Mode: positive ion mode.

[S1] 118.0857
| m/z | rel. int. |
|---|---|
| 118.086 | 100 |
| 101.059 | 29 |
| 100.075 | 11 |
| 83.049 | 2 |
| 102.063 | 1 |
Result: The ion is C5H12NO2+. Retention time: 18 s.
Assigned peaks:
  m/z 83.049 C5H7O+ (H2O + NH3 lost)
  m/z 100.075 C5H10NO+ (H2O lost)
  m/z 101.059 C5H9O2+ (NH3 lost)
  m/z 118.086 C5H12NO2+ precursor

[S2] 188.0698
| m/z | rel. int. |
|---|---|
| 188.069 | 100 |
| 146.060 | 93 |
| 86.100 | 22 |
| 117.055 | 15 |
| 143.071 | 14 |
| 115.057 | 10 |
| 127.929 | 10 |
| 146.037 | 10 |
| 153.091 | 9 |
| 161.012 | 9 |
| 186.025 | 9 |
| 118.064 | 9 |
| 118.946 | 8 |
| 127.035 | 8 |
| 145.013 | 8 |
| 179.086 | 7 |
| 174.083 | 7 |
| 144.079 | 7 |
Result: The ion is C11H10NO2+. Retention time: 80 s.
Assigned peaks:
  m/z 146.060 C9H8NO+ (C2H2O lost)
  m/z 188.069 C11H10NO2+ precursor

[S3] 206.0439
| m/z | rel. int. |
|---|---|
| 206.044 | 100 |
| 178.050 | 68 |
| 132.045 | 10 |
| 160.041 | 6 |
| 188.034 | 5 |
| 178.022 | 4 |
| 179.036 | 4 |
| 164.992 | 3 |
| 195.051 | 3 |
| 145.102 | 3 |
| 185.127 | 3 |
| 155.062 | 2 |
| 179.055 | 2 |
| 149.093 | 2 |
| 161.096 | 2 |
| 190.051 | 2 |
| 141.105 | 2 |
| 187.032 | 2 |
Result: C10H8NO4+; most likely C10H7NO4 as [M+H]+. No structure assigned. Retention time: 85 s.
Assigned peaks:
  m/z 178.050 C9H8NO3+ (CO lost)
  m/z 188.034 C10H6NO3+ (H2O lost)
  m/z 206.044 C10H8NO4+ precursor
Possible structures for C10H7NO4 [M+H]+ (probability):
  xanthurenic acid, O=C(O)c1cc(O)c2cccc(O)c2n1 (0.34)
  6-hydroxykynurenic acid, O=C(O)c1cc(=O)c2cc(O)ccc2[nH]1 (0.04)
  something else (0.62)

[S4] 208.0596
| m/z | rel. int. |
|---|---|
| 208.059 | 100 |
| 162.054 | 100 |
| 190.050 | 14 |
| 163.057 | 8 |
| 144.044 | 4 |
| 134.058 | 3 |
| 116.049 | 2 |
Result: The ion is C10H10NO4+. Retention time: 92 s.
Assigned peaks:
  m/z 144.044 C9H6NO+ (CH2O2 + H2O lost)
  m/z 162.054 C9H8NO2+ (CH2O2 lost)
  m/z 190.050 C10H8NO3+ (H2O lost)
  m/z 208.059 C10H10NO4+ precursor

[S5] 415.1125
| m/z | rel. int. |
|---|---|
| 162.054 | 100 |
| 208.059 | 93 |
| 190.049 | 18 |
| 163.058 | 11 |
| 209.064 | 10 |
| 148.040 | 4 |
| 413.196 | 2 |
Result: The ion is C20H19N2O8+. Retention time: 95 s.
Assigned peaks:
  m/z 162.054 C9H8NO2+
  m/z 190.049 C10H8NO3+
  m/z 208.059 C10H10NO4+

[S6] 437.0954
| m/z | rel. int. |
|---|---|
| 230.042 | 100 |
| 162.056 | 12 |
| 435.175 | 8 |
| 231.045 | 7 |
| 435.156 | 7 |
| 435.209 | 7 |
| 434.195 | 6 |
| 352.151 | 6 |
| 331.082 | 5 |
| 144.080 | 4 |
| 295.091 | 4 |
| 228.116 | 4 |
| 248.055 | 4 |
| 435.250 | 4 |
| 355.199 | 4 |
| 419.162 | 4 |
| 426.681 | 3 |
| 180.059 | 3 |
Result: C20H18N2NaO8+; most likely C10H9NO4 as [2M+Na]+. No structure assigned. Another ion of the same compound would help confirm this. Retention time: 97 s.
Assigned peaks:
  m/z 144.080 C10H10N+
  m/z 230.042 C10H9NNaO4+

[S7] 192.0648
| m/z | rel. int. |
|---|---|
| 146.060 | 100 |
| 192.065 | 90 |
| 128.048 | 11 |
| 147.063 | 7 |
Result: The ion is C10H10NO3+. Likely class: Indoles and derivatives. Retention time: 114 s.
Assigned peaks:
  m/z 128.048 C9H6N+ (CH2O2 + H2O lost)
  m/z 146.060 C9H8NO+ (CH2O2 lost)
  m/z 192.065 C10H10NO3+ precursor

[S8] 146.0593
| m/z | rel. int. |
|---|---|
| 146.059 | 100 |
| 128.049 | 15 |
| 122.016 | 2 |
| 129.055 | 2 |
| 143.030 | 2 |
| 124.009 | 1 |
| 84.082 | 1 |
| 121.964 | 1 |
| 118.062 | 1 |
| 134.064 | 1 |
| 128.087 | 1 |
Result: The ion is C9H8NO+. May be an in-source fragment. Retention time: 119 s.
Assigned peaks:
  m/z 128.049 C9H6N+ (H2O lost)
  m/z 146.059 C9H8NO+ precursor

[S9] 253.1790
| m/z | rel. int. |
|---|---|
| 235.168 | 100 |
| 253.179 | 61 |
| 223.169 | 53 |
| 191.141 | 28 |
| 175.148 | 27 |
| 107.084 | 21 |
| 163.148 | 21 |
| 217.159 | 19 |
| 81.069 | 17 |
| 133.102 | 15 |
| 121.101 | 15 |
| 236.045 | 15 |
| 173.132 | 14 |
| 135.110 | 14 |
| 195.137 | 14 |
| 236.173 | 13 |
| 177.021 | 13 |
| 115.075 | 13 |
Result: The ion is C15H25O3+. Retention time: 126 s.
Assigned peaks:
  m/z 81.069 C6H9+ (C9H16O3 lost)
  m/z 107.084 C8H11+ (C7H14O3 lost)
  m/z 115.075 C6H11O2+ (C9H14O lost)
  m/z 121.101 C9H13+ (C6H12O3 lost)
  m/z 133.102 C10H13+ (C5H12O3 lost)
  m/z 163.148 C12H19+ (C3H6O3 lost)
  m/z 173.132 C13H17+ (C2H8O3 lost)
  m/z 175.148 C13H19+ (C2H6O3 lost)
  m/z 191.141 C13H19O+ (C2H6O2 lost)
  m/z 195.137 C12H19O2+ (C3H6O lost)
  m/z 217.159 C15H21O+ (2 H2O lost)
  m/z 223.169 C14H23O2+ (CH2O lost)
  m/z 235.168 C15H23O2+ (H2O lost)
  m/z 253.179 C15H25O3+ precursor

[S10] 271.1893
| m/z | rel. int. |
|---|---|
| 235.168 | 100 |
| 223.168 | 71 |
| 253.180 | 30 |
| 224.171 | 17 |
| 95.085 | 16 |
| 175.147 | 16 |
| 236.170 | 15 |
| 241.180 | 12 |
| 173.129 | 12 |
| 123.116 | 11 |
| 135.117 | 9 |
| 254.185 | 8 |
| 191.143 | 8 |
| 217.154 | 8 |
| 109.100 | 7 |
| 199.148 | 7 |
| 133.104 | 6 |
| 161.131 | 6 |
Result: C15H27O4+; most likely C15H26O4 as [M+H]+. No structure assigned. Retention time: 127 s.
Assigned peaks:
  m/z 95.085 C7H11+ (C8H16O4 lost)
  m/z 109.100 C8H13+ (C7H14O4 lost)
  m/z 123.116 C9H15+ (C6H12O4 lost)
  m/z 175.147 C13H19+ (C2H8O4 lost)
  m/z 191.143 C13H19O+ (C2H8O3 lost)
  m/z 199.148 C15H19+ (H8O4 lost)
  m/z 223.168 C14H23O2+ (CH4O2 lost)
  m/z 235.168 C15H23O2+ (2 H2O lost)
  m/z 241.180 C14H25O3+ (CH2O lost)
  m/z 253.180 C15H25O3+ (H2O lost)

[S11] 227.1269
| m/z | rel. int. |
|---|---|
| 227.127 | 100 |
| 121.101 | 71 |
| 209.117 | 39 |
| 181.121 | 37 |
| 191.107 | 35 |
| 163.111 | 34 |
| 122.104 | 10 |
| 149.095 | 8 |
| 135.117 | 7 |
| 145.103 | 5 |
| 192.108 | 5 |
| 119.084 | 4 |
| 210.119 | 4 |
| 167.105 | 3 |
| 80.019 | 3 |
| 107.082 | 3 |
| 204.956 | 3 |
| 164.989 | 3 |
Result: The ion is C12H19O4+. Retention time: 129 s.
Assigned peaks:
  m/z 121.101 C9H13+ (C3H6O4 lost)
  m/z 135.117 C10H15+ (C2H4O4 lost)
  m/z 149.095 C10H13O+ (C2H6O3 lost)
  m/z 163.111 C11H15O+ (CH2O2 + H2O lost)
  m/z 181.121 C11H17O2+ (CH2O2 lost)
  m/z 191.107 C12H15O2+ (2 H2O lost)
  m/z 209.117 C12H17O3+ (H2O lost)
  m/z 227.127 C12H19O4+ precursor

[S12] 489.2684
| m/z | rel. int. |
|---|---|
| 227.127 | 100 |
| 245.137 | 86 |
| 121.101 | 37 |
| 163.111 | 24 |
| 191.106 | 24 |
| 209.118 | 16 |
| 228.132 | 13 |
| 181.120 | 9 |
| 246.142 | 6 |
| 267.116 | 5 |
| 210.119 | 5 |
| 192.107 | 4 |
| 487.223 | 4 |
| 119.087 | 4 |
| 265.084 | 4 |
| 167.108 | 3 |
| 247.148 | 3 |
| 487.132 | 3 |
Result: The ion is C24H41O10+. Retention time: 130 s.
Assigned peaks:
  m/z 121.101 C9H13+
  m/z 163.111 C11H15O+
  m/z 191.106 C12H15O2+
  m/z 227.127 C12H19O4+
  m/z 245.137 C12H21O5+
  m/z 267.116 C21H15+

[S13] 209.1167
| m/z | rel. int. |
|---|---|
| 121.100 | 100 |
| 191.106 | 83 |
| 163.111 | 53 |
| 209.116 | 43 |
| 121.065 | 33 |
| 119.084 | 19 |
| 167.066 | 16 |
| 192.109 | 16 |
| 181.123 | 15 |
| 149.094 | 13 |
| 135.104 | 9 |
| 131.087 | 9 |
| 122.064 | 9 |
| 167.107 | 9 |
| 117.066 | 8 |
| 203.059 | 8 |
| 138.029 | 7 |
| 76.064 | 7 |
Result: The ion is C12H17O3+. Another ion of the same compound would help confirm this. Retention time: 130 s.
Assigned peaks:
  m/z 121.065 C8H9O+ (C4H8O2 lost)
  m/z 121.100 C9H13+ (C3H4O3 lost)
  m/z 163.111 C11H15O+ (CH2O2 lost)
  m/z 167.107 C10H15O2+ (C2H2O lost)
  m/z 191.106 C12H15O2+ (H2O lost)
  m/z 209.116 C12H17O3+ precursor

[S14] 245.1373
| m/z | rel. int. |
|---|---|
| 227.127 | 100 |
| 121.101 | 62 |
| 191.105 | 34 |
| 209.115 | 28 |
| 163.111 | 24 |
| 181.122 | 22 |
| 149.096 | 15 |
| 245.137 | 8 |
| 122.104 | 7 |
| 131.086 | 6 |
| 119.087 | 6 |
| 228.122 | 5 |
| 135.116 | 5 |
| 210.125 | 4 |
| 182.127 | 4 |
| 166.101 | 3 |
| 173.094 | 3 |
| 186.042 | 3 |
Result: C12H21O5+; most likely C12H20O5 as [M+H]+. No structure assigned. Retention time: 130 s.
Assigned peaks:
  m/z 121.101 C9H13+ (C3H8O5 lost)
  m/z 131.086 C10H11+ (C2H10O5 lost)
  m/z 135.116 C10H15+ (C2H6O5 lost)
  m/z 149.096 C10H13O+ (C2H8O4 lost)
  m/z 163.111 C11H15O+ (CH6O4 lost)
  m/z 181.122 C11H17O2+ (CH2O2 + H2O lost)
  m/z 209.115 C12H17O3+ (2 H2O lost)
  m/z 227.127 C12H19O4+ (H2O lost)
  m/z 245.137 C12H21O5+ precursor

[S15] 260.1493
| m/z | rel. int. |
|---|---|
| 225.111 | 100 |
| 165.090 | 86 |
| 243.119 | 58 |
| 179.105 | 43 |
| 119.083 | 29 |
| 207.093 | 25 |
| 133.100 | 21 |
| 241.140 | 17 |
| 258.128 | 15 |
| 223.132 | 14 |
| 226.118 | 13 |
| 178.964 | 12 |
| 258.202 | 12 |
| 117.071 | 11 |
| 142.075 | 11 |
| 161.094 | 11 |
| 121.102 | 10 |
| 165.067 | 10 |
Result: The ion is C12H22NO5+. Retention time: 133 s.
Assigned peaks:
  m/z 121.102 C9H13+ (C3H9NO5 lost)
  m/z 133.100 C10H13+ (C2H9NO5 lost)
  m/z 165.090 C10H13O2+ (C2H9NO3 lost)
  m/z 179.105 C11H15O2+ (CH7NO3 lost)
  m/z 225.111 C12H17O4+ (H2O + NH3 lost)

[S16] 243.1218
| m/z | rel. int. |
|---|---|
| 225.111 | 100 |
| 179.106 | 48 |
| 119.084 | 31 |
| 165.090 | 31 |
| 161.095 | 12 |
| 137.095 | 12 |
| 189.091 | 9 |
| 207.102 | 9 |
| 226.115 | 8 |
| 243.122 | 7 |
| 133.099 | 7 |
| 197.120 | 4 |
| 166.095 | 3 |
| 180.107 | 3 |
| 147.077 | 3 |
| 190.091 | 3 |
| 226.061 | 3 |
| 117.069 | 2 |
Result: C12H19O5+; most likely C12H18O5 as [M+H]+. No structure assigned. Retention time: 133 s.
Assigned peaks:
  m/z 137.095 C9H13O+ (C3H6O4 lost)
  m/z 161.095 C11H13O+ (CH6O4 lost)
  m/z 165.090 C10H13O2+ (C2H6O3 lost)
  m/z 179.106 C11H15O2+ (CH2O2 + H2O lost)
  m/z 189.091 C12H13O2+ (3 H2O lost)
  m/z 207.102 C12H15O3+ (2 H2O lost)
  m/z 225.111 C12H17O4+ (H2O lost)
  m/z 243.122 C12H19O5+ precursor
Possible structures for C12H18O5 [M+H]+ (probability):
  O=C(O)CCC12CCCCC1(O)OC(=O)CC2 (0.10)
  O=C(O)CCC1(CCC(=O)O)CCCCC1=O (0.09)
  O=C(O)CCCCC1C(=O)CCC1CC(=O)O (in silico) (0.07)
  CC1CCC(CC(=O)O)C(CCC(=O)O)C1=O (0.05)
  3-[3-(2-carboxyethyl)-2-oxocyclohexyl]propanoic acid, O=C(O)CCC1CCCC(CCC(=O)O)C1=O (0.04)
  something else (0.65)

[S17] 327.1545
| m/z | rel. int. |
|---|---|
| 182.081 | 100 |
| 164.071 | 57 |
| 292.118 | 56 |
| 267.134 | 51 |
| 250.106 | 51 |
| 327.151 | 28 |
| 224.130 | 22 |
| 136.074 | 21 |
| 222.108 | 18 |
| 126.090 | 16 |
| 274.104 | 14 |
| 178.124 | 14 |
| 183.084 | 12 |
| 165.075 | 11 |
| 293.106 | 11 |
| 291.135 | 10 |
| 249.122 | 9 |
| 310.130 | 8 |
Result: The ion is C15H23N2O6+. Retention time: 137 s.
Assigned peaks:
  m/z 126.090 C7H12NO+
  m/z 164.071 C9H10NO2+ (C6H13NO4 lost)
  m/z 182.081 C9H12NO3+ (C6H11NO3 lost)
  m/z 249.122 C13H17N2O3+ (C2H6O3 lost)
  m/z 250.106 C13H16NO4+ (C2H7NO2 lost)
  m/z 292.118 C15H18NO5+ (H2O + NH3 lost)
  m/z 327.151 C15H23N2O6+ precursor

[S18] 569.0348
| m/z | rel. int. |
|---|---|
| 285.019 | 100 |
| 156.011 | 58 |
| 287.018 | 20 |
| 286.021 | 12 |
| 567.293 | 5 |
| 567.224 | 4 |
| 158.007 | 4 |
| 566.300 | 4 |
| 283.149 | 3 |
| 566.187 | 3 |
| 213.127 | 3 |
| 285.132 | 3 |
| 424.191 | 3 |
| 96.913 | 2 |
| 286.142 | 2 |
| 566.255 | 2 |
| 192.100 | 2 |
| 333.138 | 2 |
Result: The ion is C20H19Cl2N8O4S2+. Likely class: Benzene and substituted derivatives. Retention time: 141 s.
Assigned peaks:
  m/z 156.011 C6H6NO2S+

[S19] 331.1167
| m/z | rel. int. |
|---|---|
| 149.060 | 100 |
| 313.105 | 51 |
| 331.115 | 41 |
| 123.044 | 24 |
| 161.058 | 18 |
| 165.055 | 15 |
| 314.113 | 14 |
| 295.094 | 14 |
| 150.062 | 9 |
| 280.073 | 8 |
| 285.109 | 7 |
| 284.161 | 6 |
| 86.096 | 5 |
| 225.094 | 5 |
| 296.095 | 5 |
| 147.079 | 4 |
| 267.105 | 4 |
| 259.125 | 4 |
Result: C18H19O6+; most likely C18H18O6 as [M+H]+. No structure assigned. Retention time: 144 s.
Assigned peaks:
  m/z 123.044 C7H7O2+
  m/z 147.079 C10H11O+ (C8H8O5 lost)
  m/z 149.060 C9H9O2+ (C9H10O4 lost)
  m/z 165.055 C9H9O3+ (C9H10O3 lost)
  m/z 295.094 C18H15O4+ (2 H2O lost)
  m/z 313.105 C18H17O5+ (H2O lost)
  m/z 314.113 C18H18O5+•
  m/z 331.115 C18H19O6+ precursor
Possible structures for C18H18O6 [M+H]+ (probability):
  3,4-bis[(3,4-dihydroxyphenyl)methyl]oxolan-2-one, O=C1OCC(Cc2ccc(O)c(O)c2)C1Cc1ccc(O)c(O)c1 (0.13)
  O=C1OCC(Cc2cc(O)cc(O)c2)C1Cc1cc(O)cc(O)c1 (in silico) (0.06)
  something else (0.81)

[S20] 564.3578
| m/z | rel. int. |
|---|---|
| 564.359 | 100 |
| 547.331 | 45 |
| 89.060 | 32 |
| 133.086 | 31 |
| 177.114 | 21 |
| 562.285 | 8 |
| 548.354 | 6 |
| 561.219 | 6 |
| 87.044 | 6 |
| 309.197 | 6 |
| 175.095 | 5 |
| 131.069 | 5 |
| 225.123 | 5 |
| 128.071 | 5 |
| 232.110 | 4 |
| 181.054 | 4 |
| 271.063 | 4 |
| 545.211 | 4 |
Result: The ion is C24H54NO13+. Likely class: Organooxygen compounds. Retention time: 148 s.
Assigned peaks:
  m/z 87.044 C4H7O2+
  m/z 89.060 C4H9O2+
  m/z 131.069 C6H11O3+
  m/z 133.086 C6H13O3+
  m/z 175.095 C8H15O4+
  m/z 177.114 C11H15NO+•
  m/z 547.331 C24H51O13+ (NH3 lost)
  m/z 564.359 C24H54NO13+ precursor

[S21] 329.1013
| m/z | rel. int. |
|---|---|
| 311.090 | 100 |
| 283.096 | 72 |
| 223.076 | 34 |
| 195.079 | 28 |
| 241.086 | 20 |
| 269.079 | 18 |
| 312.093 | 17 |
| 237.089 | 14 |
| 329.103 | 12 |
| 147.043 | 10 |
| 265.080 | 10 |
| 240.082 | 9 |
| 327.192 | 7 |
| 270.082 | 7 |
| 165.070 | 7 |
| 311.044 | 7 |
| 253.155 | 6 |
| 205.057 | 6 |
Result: The ion is C18H17O6+. Retention time: 160 s.
Assigned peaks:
  m/z 147.043 C9H7O2+ (C9H10O4 lost)
  m/z 195.079 C14H11O+ (C4H6O5 lost)
  m/z 237.089 C16H13O2+ (C2H4O4 lost)
  m/z 269.079 C16H13O4+ (C2H4O2 lost)
  m/z 283.096 C17H15O4+ (CH2O2 lost)
  m/z 311.090 C18H15O5+ (H2O lost)
  m/z 329.103 C18H17O6+ precursor
Possible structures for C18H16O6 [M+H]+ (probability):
  Frenolicin B, CCCC1OC2CC(=O)OC2C2=C1C(=O)c1c(O)cccc1C2=O (0.24)
  something else (0.76)

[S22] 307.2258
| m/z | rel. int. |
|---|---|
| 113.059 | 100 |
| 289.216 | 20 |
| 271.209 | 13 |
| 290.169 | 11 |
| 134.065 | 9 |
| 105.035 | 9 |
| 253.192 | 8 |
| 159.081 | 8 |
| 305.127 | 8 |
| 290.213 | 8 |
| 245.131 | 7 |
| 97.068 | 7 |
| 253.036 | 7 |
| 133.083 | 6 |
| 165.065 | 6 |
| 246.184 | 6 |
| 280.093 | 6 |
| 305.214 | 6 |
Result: The ion is C19H31O3+. Retention time: 174 s.
Assigned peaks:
  m/z 113.059 C6H9O2+ (C13H22O lost)
  m/z 289.216 C19H29O2+ (H2O lost)
Possible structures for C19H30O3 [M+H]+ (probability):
  CC12CC(O)C3C(CCC4CC(O)CCC43C)C1CCC2=O (0.32)
  Oxandrolone, CC12COC(=O)CC1CCC1C2CCC2(C)C1CCC2(C)O (0.11)
  3beta,7alpha-dihydroxy-5alpha-androstan-17-one, CC12CCC3C(C(O)CC4CC(O)CCC43C)C1CCC2=O (0.07)
  something else (0.50)

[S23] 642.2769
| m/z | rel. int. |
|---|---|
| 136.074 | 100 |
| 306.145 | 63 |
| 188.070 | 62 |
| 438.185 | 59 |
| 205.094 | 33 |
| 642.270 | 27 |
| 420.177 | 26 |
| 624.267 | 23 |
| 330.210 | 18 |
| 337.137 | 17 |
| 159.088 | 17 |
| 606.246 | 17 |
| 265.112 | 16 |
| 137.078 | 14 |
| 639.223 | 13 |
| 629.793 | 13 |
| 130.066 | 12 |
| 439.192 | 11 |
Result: Ion C29H37FN9O7+; neutral C29H36FN9O7, RDBE 16; structure open. Retention time: 183 s.
Assigned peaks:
  m/z 130.066 C6H9FNO+
  m/z 188.070 C11H10NO2+
  m/z 330.210 C9H28N7O6+
  m/z 624.267 C29H35FN9O6+ (H2O lost)
  m/z 642.270 C29H37FN9O7+ precursor

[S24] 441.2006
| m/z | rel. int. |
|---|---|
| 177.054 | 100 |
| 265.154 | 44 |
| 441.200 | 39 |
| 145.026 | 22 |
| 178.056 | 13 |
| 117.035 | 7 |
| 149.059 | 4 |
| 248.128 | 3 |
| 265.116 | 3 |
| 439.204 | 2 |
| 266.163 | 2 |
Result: Diferuloyl putrescine, COc1cc(C=CC(=O)NCCCCNC(=O)C=Cc2ccc(O)c(OC)c2)ccc1O; C24H28N2O6, [M+H]+. No standard was run. Likely class: Cinnamic acids and derivatives. Retention time: 189 s.
Assigned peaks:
  m/z 149.059 C9H9O2+ (piece *C=Cc1ccc(O)c(OC)c1)
  m/z 177.054 C10H9O3+ feruloyl acylium
  m/z 265.154 C14H21N2O3+ (piece *NCCCCNC(=O)C=Cc1ccc(O)c(OC)c1)
  m/z 441.200 C24H29N2O6+ precursor
Possible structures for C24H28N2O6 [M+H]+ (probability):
  Diferuloyl putrescine, COc1cc(C=CC(=O)NCCCCNC(=O)C=Cc2ccc(O)c(OC)c2)ccc1O (0.92)
  something else (0.08)

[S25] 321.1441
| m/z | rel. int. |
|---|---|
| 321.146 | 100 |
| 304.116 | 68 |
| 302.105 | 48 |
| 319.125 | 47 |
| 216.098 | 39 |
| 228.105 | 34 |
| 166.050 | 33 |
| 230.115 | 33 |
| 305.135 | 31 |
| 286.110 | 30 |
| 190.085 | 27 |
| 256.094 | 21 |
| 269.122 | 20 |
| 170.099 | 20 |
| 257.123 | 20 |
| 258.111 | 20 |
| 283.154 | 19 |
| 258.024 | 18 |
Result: Not annotated. Retention time: 195 s.

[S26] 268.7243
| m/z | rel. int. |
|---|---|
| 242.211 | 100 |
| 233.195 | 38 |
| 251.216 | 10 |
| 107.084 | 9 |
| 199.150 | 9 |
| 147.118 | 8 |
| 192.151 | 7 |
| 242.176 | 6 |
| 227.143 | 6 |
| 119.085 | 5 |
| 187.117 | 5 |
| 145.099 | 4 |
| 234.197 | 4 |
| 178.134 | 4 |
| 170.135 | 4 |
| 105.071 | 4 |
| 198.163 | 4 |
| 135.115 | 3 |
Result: No annotation. Retention time: 211 s.

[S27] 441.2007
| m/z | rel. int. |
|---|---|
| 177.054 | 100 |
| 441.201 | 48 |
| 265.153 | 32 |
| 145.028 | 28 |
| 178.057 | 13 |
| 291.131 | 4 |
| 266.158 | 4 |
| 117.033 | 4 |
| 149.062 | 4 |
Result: Level 3: C24H28N2O6 | [M+H]+ | Diferuloyl putrescine or isomer | COc1cc(C=CC(=O)NCCCCNC(=O)C=Cc2ccc(O)c(OC)c2)ccc1O. Retention time: 215 s.
Assigned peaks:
  m/z 117.033 C8H5O+
  m/z 145.028 C9H5O2+
  m/z 177.054 C10H9O3+
  m/z 265.153 C14H21N2O3+ (C10H8O3 lost)
  m/z 441.201 C24H29N2O6+ precursor

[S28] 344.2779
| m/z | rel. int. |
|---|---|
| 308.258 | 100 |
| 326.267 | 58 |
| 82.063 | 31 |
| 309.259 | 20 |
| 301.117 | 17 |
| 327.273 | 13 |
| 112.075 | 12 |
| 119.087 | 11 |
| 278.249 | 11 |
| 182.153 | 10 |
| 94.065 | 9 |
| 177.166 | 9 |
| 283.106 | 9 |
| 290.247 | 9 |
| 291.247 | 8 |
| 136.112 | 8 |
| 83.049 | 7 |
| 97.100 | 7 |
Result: The ion is C19H38NO4+. Retention time: 222 s.
Assigned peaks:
  m/z 83.049 C5H7O+
  m/z 94.065 C6H8N+
  m/z 97.100 C7H13+
  m/z 112.075 C6H10NO+
  m/z 136.112 C9H14N+
  m/z 182.153 C11H20NO+ (C8H18O3 lost)
  m/z 290.247 C19H32NO+ (3 H2O lost)
  m/z 308.258 C19H34NO2+ (2 H2O lost)
  m/z 326.267 C19H36NO3+ (H2O lost)

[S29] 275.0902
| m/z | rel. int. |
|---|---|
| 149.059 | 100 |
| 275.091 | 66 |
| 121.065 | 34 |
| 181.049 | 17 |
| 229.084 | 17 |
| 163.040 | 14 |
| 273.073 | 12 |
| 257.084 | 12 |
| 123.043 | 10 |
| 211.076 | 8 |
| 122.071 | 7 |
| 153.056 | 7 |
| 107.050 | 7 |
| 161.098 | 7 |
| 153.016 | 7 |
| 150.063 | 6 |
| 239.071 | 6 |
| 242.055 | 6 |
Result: The ion is C15H15O5+. Retention time: 223 s.
Assigned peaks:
  m/z 121.065 C8H9O+ (C7H6O4 lost)
  m/z 123.043 C7H7O2+ (C8H8O3 lost)
  m/z 149.059 C9H9O2+ (C6H6O3 lost)
  m/z 181.049 C9H9O4+ (C6H6O lost)
  m/z 275.091 C15H15O5+ precursor

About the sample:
Organism or sample type: Mus musculus
MS platform: Bruker impact HD (Q-TOF)
Study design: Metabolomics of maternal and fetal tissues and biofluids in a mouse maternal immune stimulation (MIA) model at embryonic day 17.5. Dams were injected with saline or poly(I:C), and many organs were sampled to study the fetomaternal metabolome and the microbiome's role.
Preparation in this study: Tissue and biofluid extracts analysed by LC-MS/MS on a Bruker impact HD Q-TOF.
Material: feces
Treatment: saline (vehicle control)
Time: embryonic day 17.5
Dataset: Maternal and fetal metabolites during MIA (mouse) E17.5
